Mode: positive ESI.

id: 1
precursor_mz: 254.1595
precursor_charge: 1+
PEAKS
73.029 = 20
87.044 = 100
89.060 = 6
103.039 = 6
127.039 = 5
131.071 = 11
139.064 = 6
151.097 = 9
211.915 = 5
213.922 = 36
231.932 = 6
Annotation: Ion C10H24NO6+, likely [M+NH4]+ of C10H20O6; structure open. Retention 1.3 min.
Structure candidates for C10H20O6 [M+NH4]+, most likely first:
  O=CCOCCOCCOCCOCCO, p=0.15
  2-[2-[2-(2-hydroxyethoxy)ethoxy]ethoxy]ethyl acetate, CC(=O)OCCOCCOCCOCCO (in silico), p=0.03
  other, p=0.82
Fragment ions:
  73.029: C3H5O2+ (loss of C7H19NO4)
  87.044: C4H7O2+ (loss of C6H17NO4)
  89.060: C4H9O2+ (loss of C6H15NO4)
  103.039: C4H7O3+ (loss of C6H17NO3)
  127.039: C6H7O3+ (loss of C4H17NO3)
  131.071: C6H11O3+ (loss of C4H13NO3)
  151.097: C6H15O4+ (loss of C4H9NO2)

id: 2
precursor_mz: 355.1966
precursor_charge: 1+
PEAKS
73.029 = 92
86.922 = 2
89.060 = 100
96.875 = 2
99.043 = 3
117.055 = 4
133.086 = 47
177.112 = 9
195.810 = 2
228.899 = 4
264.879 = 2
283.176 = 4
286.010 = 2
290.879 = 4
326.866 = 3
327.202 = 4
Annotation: Ion C15H31O9+, likely [M+H]+ of C15H30O9; structure open. Likely class: Carboxylic acids and derivatives. Retention 0.6 min.
Structure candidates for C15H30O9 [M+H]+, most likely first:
  O=COCCOCCOCCOCCOCCOCCOCCO (in silico), p=0.22
  other, p=0.78
Fragment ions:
  73.029: C3H5O2+
  89.060: C4H9O2+
  133.086: C6H13O3+
  177.112: C8H17O4+ (loss of C7H14O5)

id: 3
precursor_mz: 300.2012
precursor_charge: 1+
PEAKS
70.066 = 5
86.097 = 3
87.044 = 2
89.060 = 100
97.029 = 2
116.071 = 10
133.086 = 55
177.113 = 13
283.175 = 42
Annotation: C12H26O7, seen as [M+NH4]+; assigned to Hexaethylene glycol, OCCOCCOCCOCCOCCOCCO. Likely class: Organooxygen compounds. Retention 0.6 min.
Structure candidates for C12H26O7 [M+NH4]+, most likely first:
  Hexaethylene glycol, OCCOCCOCCOCCOCCOCCO, p=0.93
  other, p=0.07
Fragment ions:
  89.060: C4H9O2+ (piece *CCOCCO)
  133.086: C6H13O3+ (piece *CCOCCOCCO)
  283.175: C12H27O7+ (loss of NH3)

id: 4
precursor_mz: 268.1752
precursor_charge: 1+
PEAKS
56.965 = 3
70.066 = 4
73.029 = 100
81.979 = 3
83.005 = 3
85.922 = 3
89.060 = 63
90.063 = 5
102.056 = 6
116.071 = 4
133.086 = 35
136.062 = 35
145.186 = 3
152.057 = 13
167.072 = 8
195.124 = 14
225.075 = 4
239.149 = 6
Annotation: Ion C11H26NO6+, likely [M+NH4]+ of C11H22O6; structure open. Retention 0.6 min.
Structure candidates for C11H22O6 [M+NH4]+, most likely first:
  CCOCCOCCOCCOCCOC=O (in silico), p=0.10
  3-[2-[2-[2-(2-hydroxyethoxy)ethoxy]ethoxy]ethoxy]propanal, O=CCCOCCOCCOCCOCCO, p=0.09
  2-[2-[2-[2-(oxiran-2-ylmethoxy)ethoxy]ethoxy]ethoxy]ethanol, OCCOCCOCCOCCOCC1CO1, p=0.04
  other, p=0.77
Fragment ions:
  73.029: C3H5O2+ (loss of C8H21NO4)
  89.060: C4H9O2+ (loss of C7H17NO4)
  133.086: C6H13O3+ (loss of C5H13NO3)
  195.124: C8H19O5+ (loss of C3H7NO)
  239.149: C10H23O6+ (loss of CH3N)

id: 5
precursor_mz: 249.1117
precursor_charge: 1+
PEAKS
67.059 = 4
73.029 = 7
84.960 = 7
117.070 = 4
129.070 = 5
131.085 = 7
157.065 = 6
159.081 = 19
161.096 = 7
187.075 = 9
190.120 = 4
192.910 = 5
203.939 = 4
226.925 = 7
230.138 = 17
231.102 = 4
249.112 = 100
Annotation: Composition C14H17O4+; not identified further. Retention 1.4 min.
Structure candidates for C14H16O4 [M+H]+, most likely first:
  COC(=O)C1(C)CCc2cc(OC)ccc2C1=O, p=0.24
  COC(=O)C1(C)CCc2ccc(OC)cc2C1=O, p=0.06
  dimethyl 1-(4-methylphenyl)cyclopropane-1,2-dicarboxylate, COC(=O)C1CC1(C(=O)OC)c1ccc(C)cc1, p=0.03
  other, p=0.67
Fragment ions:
  73.029: C3H5O2+ (loss of C11H12O2)
  117.070: C9H9+ (loss of C5H8O4)
  129.070: C10H9+ (loss of C4H8O4)
  131.085: C10H11+ (loss of C4H6O4)
  157.065: C11H9O+ (loss of C3H8O3)
  159.081: C11H11O+ (loss of C3H6O3)
  161.096: C11H13O+ (loss of C3H4O3)
  187.075: C12H11O2+ (loss of C2H6O2)
  231.102: C14H15O3+ (loss of H2O)
  249.112: C14H17O4+ (precursor)

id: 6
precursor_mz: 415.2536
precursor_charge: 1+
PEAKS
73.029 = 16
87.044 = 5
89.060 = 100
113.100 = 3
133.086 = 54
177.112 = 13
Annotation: C18H38O10, seen as [M+H]+; assigned to Nonaethylene glycol, OCCOCCOCCOCCOCCOCCOCCOCCOCCO. Retention 0.6 min.
Structure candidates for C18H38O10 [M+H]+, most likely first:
  Nonaethylene glycol, OCCOCCOCCOCCOCCOCCOCCOCCOCCO, p=0.91
  other, p=0.09
Fragment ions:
  73.029: C3H5O2+
  87.044: C4H7O2+
  89.060: C4H9O2+ (piece *CCOCCO)
  133.086: C6H13O3+ (piece *CCOCCOCCO)
  177.112: C8H17O4+ (piece *CCOCCOCCOCCO)

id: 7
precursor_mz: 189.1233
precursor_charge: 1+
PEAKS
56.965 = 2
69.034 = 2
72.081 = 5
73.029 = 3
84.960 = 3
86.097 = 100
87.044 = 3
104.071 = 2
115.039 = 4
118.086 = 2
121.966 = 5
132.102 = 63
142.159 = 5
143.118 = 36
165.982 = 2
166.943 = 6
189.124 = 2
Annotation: Ion C8H17N2O3+, likely [M+H]+ of C8H16N2O3; structure open. Retention 0.6 min.
Structure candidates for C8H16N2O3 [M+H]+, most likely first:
  Gly-Ile, CCC(C)C(NC(=O)CN)C(=O)O, p=0.15
  Gly-Leu, CC(C)CC(NC(=O)CN)C(=O)O, p=0.12
  other, p=0.73
Fragment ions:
  72.081: C4H10N+ (loss of C4H7NO3)
  86.097: C5H12N+ (loss of C3H5NO3)
  115.039: C5H7O3+ (loss of C3H10N2)
  132.102: C6H14NO2+ (loss of C2H3NO)
  143.118: C7H15N2O+ (loss of CH2O2)
  189.124: C8H17N2O3+ (precursor)

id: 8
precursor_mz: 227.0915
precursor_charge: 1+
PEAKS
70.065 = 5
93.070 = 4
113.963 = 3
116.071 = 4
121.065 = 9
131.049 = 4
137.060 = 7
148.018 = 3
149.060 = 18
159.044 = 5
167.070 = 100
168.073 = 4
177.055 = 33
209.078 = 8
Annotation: Ion C11H15O5+, likely [M+H]+ of C11H14O5; structure open. Retention 0.4 min.
Fragment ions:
  121.065: C8H9O+ (loss of C3H6O4)
  137.060: C8H9O2+ (loss of C3H6O3)
  149.060: C9H9O2+ (loss of C2H6O3)
  159.044: C10H7O2+ (loss of CH8O3)
  167.070: C9H11O3+ (loss of C2H4O2)
  177.055: C10H9O3+ (loss of CH6O2)

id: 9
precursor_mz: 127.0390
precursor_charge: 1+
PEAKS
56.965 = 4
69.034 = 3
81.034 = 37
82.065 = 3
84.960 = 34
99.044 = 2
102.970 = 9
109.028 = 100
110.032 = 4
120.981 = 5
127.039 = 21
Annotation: Composition C6H7O3+; not identified further. Retention 1.0 min.
Fragment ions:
  81.034: C5H5O+ (loss of CH2O2)
  109.028: C6H5O2+ (loss of H2O)
  127.039: C6H7O3+ (precursor)

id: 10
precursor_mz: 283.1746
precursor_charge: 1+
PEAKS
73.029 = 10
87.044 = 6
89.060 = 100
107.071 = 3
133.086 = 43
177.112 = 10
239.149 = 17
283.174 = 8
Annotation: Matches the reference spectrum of Hexaethylene glycol. Formula C12H26O7, ion [M+H]+, structure OCCOCCOCCOCCOCCOCCO. Class: Organic oxygen compounds / Organooxygen compounds. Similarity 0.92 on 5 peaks. Retention 1.1 min.
Fragment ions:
  87.044: C4H7O2+ (loss of C8H20O5)
  89.060: C4H9O2+ (piece *CCOCCO)
  133.086: C6H13O3+ (piece *CCOCCOCCO)
  177.112: C8H17O4+ (piece *CCOCCOCCOCCO)
  239.149: C10H23O6+ (loss of C2H4O)
  283.174: C12H27O7+ (precursor)

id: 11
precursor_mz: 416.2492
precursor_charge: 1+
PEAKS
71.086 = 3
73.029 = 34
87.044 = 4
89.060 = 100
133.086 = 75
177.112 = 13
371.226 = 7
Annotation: Ion C17H38NO10+, likely [M+NH4]+ of C17H34O10; structure open. Likely class: Carboxylic acids and derivatives. Retention 1.0 min.
Structure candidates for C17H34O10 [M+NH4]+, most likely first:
  O=COCCOCCOCCOCCOCCOCCOCCOCCO (in silico), p=0.21
  other, p=0.79
Fragment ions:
  73.029: C3H5O2+
  89.060: C4H9O2+
  133.086: C6H13O3+
  177.112: C8H17O4+
  371.226: C16H35O9+ (loss of CH3NO)

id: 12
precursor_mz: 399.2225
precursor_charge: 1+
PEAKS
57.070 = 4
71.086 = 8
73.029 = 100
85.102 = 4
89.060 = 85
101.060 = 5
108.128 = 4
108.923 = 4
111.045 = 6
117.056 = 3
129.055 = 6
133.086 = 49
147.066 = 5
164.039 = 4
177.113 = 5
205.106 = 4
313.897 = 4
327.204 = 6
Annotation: Ion C17H35O10+, likely [M+H]+ of C17H34O10; structure open. Retention 0.6 min.
Structure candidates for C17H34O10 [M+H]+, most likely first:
  O=COCCOCCOCCOCCOCCOCCOCCOCCO (in silico), p=0.17
  O=C(O)CCOCCOCCOCCOCCOCCOCCOCCO, p=0.15
  other, p=0.68
Fragment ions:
  57.070: C4H9+
  71.086: C5H11+
  73.029: C3H5O2+
  85.102: C6H13+
  89.060: C4H9O2+
  101.060: C5H9O2+
  111.045: C6H7O2+
  129.055: C6H9O3+
  133.086: C6H13O3+
  147.066: C6H11O4+
  177.113: C8H17O4+
  205.106: C9H17O5+ (loss of C8H18O5)

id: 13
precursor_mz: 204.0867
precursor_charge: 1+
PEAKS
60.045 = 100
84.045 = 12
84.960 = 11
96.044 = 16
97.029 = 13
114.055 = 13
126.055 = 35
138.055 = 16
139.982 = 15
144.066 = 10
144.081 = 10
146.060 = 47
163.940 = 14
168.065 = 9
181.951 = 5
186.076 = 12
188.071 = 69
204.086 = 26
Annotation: Composition C8H14NO5+; not identified further. Retention 1.0 min.
Fragment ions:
  60.045: C2H6NO+ (loss of C6H8O4)
  84.045: C4H6NO+ (loss of C4H8O4)
  96.044: C5H6NO+ (loss of C3H8O4)
  97.029: C5H5O2+ (loss of C3H9NO3)
  114.055: C5H8NO2+ (loss of C3H6O3)
  126.055: C6H8NO2+ (loss of C2H6O3)
  138.055: C7H8NO2+ (loss of CH6O3)
  144.066: C6H10NO3+ (loss of C2H4O2)
  168.065: C8H10NO3+ (loss of 2 H2O)
  186.076: C8H12NO4+ (loss of H2O)
  204.086: C8H14NO5+ (precursor)

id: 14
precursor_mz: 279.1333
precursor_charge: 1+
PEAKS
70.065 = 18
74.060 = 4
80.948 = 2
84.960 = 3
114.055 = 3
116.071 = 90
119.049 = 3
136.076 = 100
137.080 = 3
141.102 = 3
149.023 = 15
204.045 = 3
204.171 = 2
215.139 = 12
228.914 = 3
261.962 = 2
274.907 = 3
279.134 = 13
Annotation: Putatively tyrosyl-proline (C14H18N2O4, [M+H]+): NC(Cc1ccc(O)cc1)C(=O)N1CCCC1C(=O)O. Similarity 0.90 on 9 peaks. Retention 0.6 min.
Fragment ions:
  70.065: C4H8N+ pyrrolinium (proline/pyrrolidine immonium)
  114.055: C5H8NO2+ (piece *N1CCCC1C(=O)O)
  116.071: C5H10NO2+ (piece *N1CCCC1C(=O)O)
  119.049: C8H7O+ (loss of C6H12N2O3)
  136.076: C8H10NO+ tyrosine immonium
  149.023: C8H5O3+ (loss of C6H14N2O)
  279.134: C14H19N2O4+ (precursor)

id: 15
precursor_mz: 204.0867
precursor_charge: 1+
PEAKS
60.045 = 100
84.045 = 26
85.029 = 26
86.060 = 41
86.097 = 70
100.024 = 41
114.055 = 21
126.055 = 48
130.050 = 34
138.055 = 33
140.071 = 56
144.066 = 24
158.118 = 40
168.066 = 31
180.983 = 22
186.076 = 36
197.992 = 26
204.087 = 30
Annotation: Composition C8H14NO5+; not identified further. Retention 0.4 min.
Fragment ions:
  60.045: C2H6NO+ (loss of C6H8O4)
  84.045: C4H6NO+ (loss of C4H8O4)
  85.029: C4H5O2+ (loss of C4H9NO3)
  86.060: C4H8NO+ (loss of C4H6O4)
  86.097: C5H12N+ (loss of C3H2O5)
  114.055: C5H8NO2+ (loss of C3H6O3)
  126.055: C6H8NO2+ (loss of C2H6O3)
  130.050: C5H8NO3+ (loss of C3H6O2)
  138.055: C7H8NO2+ (loss of CH6O3)
  140.071: C7H10NO2+ (loss of CH2O2 + H2O)
  144.066: C6H10NO3+ (loss of C2H4O2)
  168.066: C8H10NO3+ (loss of 2 H2O)
  186.076: C8H12NO4+ (loss of H2O)
  204.087: C8H14NO5+ (precursor)

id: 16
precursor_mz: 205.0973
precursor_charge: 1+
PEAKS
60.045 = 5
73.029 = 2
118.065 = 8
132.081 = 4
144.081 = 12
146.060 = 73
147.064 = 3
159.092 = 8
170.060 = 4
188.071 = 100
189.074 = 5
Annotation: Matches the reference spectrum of Tryptophan. Formula C11H12N2O2, ion [M+H]+, structure c12ccccc1[nH]cc2CC(N)C(=O)O. Could also be O=C(O)CNCc1c[nH]c2ccccc12. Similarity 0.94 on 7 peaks. Retention 0.9 min.
Fragment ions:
  118.065: C8H8N+ (loss of C3H5NO2)
  132.081: C9H10N+ (loss of C2H3NO2)
  144.081: C10H10N+ (loss of CH3NO2)
  146.060: C9H8NO+ (loss of C2H5NO)
  159.092: C10H11N2+ (loss of CH2O2)
  170.060: C11H8NO+ (loss of H2O + NH3)
  188.071: C11H10NO2+ (loss of NH3)

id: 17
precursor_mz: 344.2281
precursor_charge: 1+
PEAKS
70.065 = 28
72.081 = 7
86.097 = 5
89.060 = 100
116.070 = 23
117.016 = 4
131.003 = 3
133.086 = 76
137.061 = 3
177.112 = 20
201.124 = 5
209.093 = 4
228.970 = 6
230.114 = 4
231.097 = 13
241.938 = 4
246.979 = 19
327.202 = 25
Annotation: Composition C14H34NO8+; not identified further. Likely class: Organooxygen compounds. Retention 0.6 min.
Fragment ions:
  89.060: C4H9O2+
  133.086: C6H13O3+
  177.112: C8H17O4+ (loss of C6H17NO4)
  327.202: C14H31O8+ (loss of NH3)

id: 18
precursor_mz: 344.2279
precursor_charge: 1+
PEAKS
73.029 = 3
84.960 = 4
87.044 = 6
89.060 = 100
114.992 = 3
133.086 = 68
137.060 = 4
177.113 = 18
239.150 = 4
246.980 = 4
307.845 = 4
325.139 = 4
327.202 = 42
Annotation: C14H30O8, seen as [M+NH4]+; assigned to heptaethylene glycol, OCCOCCOCCOCCOCCOCCOCCO. Likely class: Organooxygen compounds. Retention 1.1 min.
Structure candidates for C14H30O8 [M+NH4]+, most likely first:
  heptaethylene glycol, OCCOCCOCCOCCOCCOCCOCCO, p=0.95
  other, p=0.05
Fragment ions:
  87.044: C4H7O2+
  89.060: C4H9O2+ (piece *CCOCCO)
  133.086: C6H13O3+ (piece *CCOCCOCCO)
  137.060: C8H9O2+
  177.113: C8H17O4+ (piece *CCOCCOCCOCCO)
  327.202: C14H31O8+ (loss of NH3)

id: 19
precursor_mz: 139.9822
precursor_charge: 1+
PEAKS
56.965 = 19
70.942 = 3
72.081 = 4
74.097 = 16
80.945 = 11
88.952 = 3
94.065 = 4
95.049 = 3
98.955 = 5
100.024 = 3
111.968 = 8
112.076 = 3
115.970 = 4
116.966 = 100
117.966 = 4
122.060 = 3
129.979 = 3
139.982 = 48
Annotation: Not annotated. Retention 1.1 min.

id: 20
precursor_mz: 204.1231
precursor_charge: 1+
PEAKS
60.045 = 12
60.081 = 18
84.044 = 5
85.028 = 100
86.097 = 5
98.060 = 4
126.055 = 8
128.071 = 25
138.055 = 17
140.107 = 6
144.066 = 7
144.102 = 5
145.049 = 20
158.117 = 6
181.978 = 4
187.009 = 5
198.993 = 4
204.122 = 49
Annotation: Composition C9H18NO4+; not identified further. Retention 0.4 min.
Structure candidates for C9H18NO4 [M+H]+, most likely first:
  Acetylcarnitine, CC(=O)OC(CC(=O)O)C[N+](C)(C)C, p=0.30
  other, p=0.70
Fragment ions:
  60.045: C2H6NO+ (loss of C7H12O3)
  60.081: C3H10N+ (loss of C6H8O4)
  84.044: C4H6NO+ (loss of C5H12O3)
  85.028: C4H5O2+ (loss of C5H13NO2)
  86.097: C5H12N+ (loss of C4H6O4)
  126.055: C6H8NO2+ (loss of C3H10O2)
  128.071: C6H10NO2+ (loss of C3H8O2)
  138.055: C7H8NO2+ (loss of C2H10O2)
  140.107: C8H14NO+ (loss of CH2O2 + H2O)
  144.066: C6H10NO3+ (loss of C3H8O)
  144.102: C7H14NO2+ (loss of C2H4O2)
  145.049: C6H9O4+ (loss of C3H9N)
  158.117: C8H16NO2+ (loss of CH2O2)
  204.122: C9H18NO4+ (precursor)

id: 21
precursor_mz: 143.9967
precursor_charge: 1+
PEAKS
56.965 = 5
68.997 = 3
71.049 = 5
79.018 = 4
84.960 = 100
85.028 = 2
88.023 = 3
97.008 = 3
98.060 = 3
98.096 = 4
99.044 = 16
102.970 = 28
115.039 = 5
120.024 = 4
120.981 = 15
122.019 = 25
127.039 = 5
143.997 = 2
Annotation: No confident match or formula. Retention 1.4 min.

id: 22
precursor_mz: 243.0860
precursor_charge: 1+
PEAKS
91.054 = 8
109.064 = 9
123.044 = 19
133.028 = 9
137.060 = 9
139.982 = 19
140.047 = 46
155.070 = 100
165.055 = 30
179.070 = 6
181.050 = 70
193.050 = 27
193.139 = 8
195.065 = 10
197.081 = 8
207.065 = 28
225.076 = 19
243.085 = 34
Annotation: Ion C11H15O6+, likely [M+H]+ of C11H14O6; structure open. Likely class: Organooxygen compounds. Retention 1.0 min.
Structure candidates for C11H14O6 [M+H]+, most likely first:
  2,3-dihydroxy-1-(4-hydroxy-3,5-dimethoxyphenyl)propan-1-one, COc1cc(C(=O)C(O)CO)cc(OC)c1O, p=0.48
  methyl 2-hydroxy-2-(4-hydroxy-3,5-dimethoxyphenyl)acetate, COC(=O)C(O)c1cc(OC)c(O)c(OC)c1, p=0.04
  other, p=0.48
Fragment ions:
  91.054: C7H7+ (loss of C4H8O6)
  109.064: C7H9O+ (loss of C4H6O5)
  123.044: C7H7O2+ (loss of C4H8O4)
  133.028: C8H5O2+ (loss of C3H10O4)
  137.060: C8H9O2+ (loss of C3H6O4)
  140.047: C7H8O3+•
  155.070: C8H11O3+ (loss of C3H4O3)
  165.055: C9H9O3+ (loss of C2H6O3)
  179.070: C10H11O3+ (loss of CH2O2 + H2O)
  181.050: C9H9O4+ (loss of C2H6O2)
  193.050: C10H9O4+ (loss of CH6O2)
  195.065: C10H11O4+ (loss of CH4O2)
  197.081: C10H13O4+ (loss of CH2O2)
  207.065: C11H11O4+ (loss of 2 H2O)
  225.076: C11H13O5+ (loss of H2O)
  243.085: C11H15O6+ (precursor)

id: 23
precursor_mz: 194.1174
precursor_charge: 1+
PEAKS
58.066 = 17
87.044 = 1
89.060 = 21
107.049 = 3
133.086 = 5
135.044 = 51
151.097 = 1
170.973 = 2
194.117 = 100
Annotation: Composition C11H16NO2+; not identified further. Retention 1.4 min.
Structure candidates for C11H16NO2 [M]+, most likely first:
  (4-carboxyphenyl)methyl-trimethylazanium, C[N+](C)(C)Cc1ccc(C(=O)O)cc1, p=0.24
  other, p=0.76
Fragment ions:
  58.066: C3H8N+ (loss of C8H8O2)
  107.049: C7H7O+ (loss of C4H9NO)
  135.044: C8H7O2+ (loss of C3H9N)
  194.117: C11H16NO2+ (precursor)

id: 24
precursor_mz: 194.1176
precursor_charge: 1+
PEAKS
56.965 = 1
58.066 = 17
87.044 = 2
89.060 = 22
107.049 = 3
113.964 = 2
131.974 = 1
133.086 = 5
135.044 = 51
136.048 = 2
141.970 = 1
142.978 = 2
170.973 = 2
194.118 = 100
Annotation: Composition C11H16NO2+; not identified further. Retention 0.5 min.
Structure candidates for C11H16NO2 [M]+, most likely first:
  (4-carboxyphenyl)methyl-trimethylazanium, C[N+](C)(C)Cc1ccc(C(=O)O)cc1, p=0.24
  other, p=0.76
Fragment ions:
  58.066: C3H8N+ (loss of C8H8O2)
  107.049: C7H7O+ (loss of C4H9NO)
  135.044: C8H7O2+ (loss of C3H9N)
  194.118: C11H16NO2+ (precursor)

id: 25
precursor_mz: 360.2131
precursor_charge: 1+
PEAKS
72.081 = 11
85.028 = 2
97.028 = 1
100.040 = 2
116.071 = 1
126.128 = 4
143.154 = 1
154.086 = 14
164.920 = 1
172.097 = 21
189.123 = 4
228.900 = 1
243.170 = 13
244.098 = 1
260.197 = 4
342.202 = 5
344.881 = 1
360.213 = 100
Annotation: Composition C16H30N3O6+; not identified further. Likely class: Carboxylic acids and derivatives. Retention 0.4 min.
Fragment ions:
  72.081: C4H10N+
  85.028: C4H5O2+
  97.028: C5H5O2+
  100.040: C4H6NO2+
  116.071: C5H10NO2+
  126.128: C8H16N+
  143.154: C8H19N2+
  154.086: C8H12NO2+
  172.097: C8H14NO3+ (loss of C8H16N2O3)
  189.123: C8H17N2O3+ (loss of C8H13NO3)
  243.170: C12H23N2O3+ (loss of C4H7NO3)
  260.197: C12H26N3O3+ (loss of C4H4O3)
  342.202: C16H28N3O5+ (loss of H2O)
  360.213: C16H30N3O6+ (precursor)

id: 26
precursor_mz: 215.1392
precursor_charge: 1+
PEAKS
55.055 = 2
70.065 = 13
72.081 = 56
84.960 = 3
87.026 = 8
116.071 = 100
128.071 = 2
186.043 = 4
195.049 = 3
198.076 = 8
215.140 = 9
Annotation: Valylproline, C10H18N2O3, [M+H]+, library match (level 2). SMILES CC(C)C(N)C(=O)N1CCCC1C(=O)O. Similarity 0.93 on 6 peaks. Retention 0.6 min.
Fragment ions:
  55.055: C4H7+ (loss of C6H12N2O3)
  70.065: C4H8N+ pyrrolinium (proline/pyrrolidine immonium)
  72.081: C4H10N+ valine immonium
  116.071: C5H10NO2+ (piece *N1CCCC1C(=O)O)
  215.140: C10H19N2O3+ (precursor)

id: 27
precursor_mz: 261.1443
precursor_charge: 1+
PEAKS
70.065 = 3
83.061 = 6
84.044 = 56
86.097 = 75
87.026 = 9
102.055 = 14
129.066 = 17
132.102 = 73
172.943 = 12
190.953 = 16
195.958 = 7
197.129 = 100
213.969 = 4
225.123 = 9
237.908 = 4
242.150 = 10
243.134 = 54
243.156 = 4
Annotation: Ion C11H21N2O5+, likely [M+H]+ of C11H20N2O5; structure open. Likely class: Carboxylic acids and derivatives. Retention 0.6 min.
Structure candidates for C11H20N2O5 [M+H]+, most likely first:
  glutamylisoleucine, CCC(C)C(NC(=O)C(N)CCC(=O)O)C(=O)O, p=0.43
  Glu-Leu, CC(C)CC(NC(=O)C(N)CCC(=O)O)C(=O)O, p=0.03
  gamma-Glu-Ile, CCC(C)C(NC(=O)CCC(N)C(=O)O)C(=O)O, p=0.03
  other, p=0.51
Fragment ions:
  83.061: C4H7N2+ (loss of C7H14O5)
  84.044: C4H6NO+ (loss of C7H15NO4)
  86.097: C5H12N+ (loss of C6H9NO5)
  102.055: C4H8NO2+ (loss of C7H13NO3)
  129.066: C5H9N2O2+ (loss of C6H12O3)
  132.102: C6H14NO2+ (loss of C5H7NO3)
  197.129: C10H17N2O2+ (loss of CH2O2 + H2O)
  225.123: C11H17N2O3+ (loss of 2 H2O)
  243.134: C11H19N2O4+ (loss of H2O)

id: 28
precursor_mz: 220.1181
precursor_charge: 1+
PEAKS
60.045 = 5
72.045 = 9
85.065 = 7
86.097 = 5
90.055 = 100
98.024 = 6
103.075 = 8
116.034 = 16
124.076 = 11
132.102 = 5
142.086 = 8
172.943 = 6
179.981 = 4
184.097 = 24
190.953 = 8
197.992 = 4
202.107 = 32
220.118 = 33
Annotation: Neutral formula C9H17NO5 ([M+H]+); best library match pantothenic acid, SMILES CC(C)(CO)C(O)C(=O)NCCC(=O)O. Retention 0.5 min.
Fragment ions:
  72.045: C3H6NO+ (loss of C6H12O4)
  85.065: C5H9O+ (loss of C4H9NO4)
  86.097: C5H12N+ (loss of C4H6O5)
  90.055: C3H8NO2+ (loss of C6H10O3)
  98.024: C4H4NO2+ (loss of C5H14O3)
  103.075: C5H11O2+ (piece *C(O)C(C)(C)CO)
  116.034: C4H6NO3+ (piece *C(=O)NCCC(=O)O)
  124.076: C7H10NO+ (loss of C2H8O4)
  142.086: C7H12NO2+ (loss of C2H6O3)
  184.097: C9H14NO3+ (loss of 2 H2O)
  202.107: C9H16NO4+ (loss of H2O)
  220.118: C9H18NO5+ (precursor)

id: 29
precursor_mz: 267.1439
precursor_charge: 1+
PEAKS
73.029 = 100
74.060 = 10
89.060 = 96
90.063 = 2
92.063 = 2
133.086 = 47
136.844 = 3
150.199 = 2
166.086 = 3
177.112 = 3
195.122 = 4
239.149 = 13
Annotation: Ion C11H23O7+, likely [M+H]+ of C11H22O7; structure open. Retention 1.0 min.
Structure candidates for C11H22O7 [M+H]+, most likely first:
  O=COCCOCCOCCOCCOCCO (in silico), p=0.22
  other, p=0.78
Fragment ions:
  73.029: C3H5O2+ (loss of C8H18O5)
  89.060: C4H9O2+ (loss of C7H14O5)
  133.086: C6H13O3+ (loss of C5H10O4)
  195.122: C8H19O5+ (loss of C3H4O2)
  239.149: C10H23O6+ (loss of CO)

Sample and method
Source given for the study: environmental samples
Acquired on: Q Exactive
Preparation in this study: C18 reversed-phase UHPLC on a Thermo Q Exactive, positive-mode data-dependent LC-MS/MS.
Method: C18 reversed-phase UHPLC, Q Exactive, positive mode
Title: EMP 500 Metabolomics
Tags: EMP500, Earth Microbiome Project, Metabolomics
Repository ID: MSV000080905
